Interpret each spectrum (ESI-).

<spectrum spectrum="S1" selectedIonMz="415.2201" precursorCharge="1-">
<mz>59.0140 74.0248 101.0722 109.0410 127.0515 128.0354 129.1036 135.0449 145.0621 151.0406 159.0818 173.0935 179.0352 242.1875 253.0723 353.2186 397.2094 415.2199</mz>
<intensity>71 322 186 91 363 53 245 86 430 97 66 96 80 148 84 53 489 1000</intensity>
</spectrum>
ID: Likely formula C18H32N4O7 ([M-H]-, ion C18H31N4O7-). Likely class: Polypeptides. CE 27.5.

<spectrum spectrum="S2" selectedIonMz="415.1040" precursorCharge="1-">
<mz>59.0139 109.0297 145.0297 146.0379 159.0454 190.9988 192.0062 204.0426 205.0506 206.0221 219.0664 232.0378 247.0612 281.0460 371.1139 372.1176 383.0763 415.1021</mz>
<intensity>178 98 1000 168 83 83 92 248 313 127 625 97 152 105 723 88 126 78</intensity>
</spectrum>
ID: Likely formula C21H20O9 ([M-H]-, ion C21H19O9-). CE 27.5.

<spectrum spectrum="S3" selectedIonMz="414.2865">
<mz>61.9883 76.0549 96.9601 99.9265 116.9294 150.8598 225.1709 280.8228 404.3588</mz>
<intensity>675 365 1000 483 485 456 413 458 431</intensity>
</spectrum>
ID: Unassigned. CE 27.5.

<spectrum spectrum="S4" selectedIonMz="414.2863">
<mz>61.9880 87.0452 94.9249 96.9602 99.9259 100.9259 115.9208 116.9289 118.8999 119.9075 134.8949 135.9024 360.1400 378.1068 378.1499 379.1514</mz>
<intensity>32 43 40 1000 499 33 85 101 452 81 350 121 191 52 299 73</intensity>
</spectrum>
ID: No confident match or formula. CE 27.5.

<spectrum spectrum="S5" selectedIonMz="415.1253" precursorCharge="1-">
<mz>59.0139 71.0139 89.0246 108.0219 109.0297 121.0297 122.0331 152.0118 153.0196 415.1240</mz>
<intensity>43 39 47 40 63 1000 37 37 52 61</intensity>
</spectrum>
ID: Likely formula C18H24O11 ([M-H]-, ion C18H23O11-). Likely class: Organooxygen compounds. CE 27.5.
Candidates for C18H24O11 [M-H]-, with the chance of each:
  Paeonicluside, O=Cc1ccccc1OC1OC(COC2OCC(O)C(O)C2O)C(O)C(O)C1O: 10%
  O=C(OC1OC(COC2OCC(O)C(O)C2O)C(O)C(O)C1O)c1ccccc1: 4%
  not listed: 86%

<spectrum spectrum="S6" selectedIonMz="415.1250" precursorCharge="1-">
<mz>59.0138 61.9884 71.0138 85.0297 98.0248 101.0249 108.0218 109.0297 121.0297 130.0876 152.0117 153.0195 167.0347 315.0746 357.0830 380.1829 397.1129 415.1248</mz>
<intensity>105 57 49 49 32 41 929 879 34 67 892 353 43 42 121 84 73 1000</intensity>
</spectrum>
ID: Likely formula C18H24O11 ([M-H]-, ion C18H23O11-). CE 27.5.

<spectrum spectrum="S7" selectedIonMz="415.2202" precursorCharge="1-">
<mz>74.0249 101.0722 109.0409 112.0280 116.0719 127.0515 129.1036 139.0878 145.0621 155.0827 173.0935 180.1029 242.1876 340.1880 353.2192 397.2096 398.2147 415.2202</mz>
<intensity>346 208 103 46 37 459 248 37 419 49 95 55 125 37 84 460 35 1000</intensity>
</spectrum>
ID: Likely formula C18H32N4O7 ([M-H]-, ion C18H31N4O7-). Likely class: Polypeptides. CE 27.5.

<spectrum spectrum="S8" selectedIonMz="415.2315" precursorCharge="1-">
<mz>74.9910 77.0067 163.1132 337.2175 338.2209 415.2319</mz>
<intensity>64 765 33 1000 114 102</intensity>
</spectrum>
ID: Composition C25H35O3S-; not identified further. CE 27.5.

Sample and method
Study organism: Clematis chinensis
Acquired on: Q Exactive
Study: Reference metabolome of Clematis chinensis, several tissues, redundant spectra removed
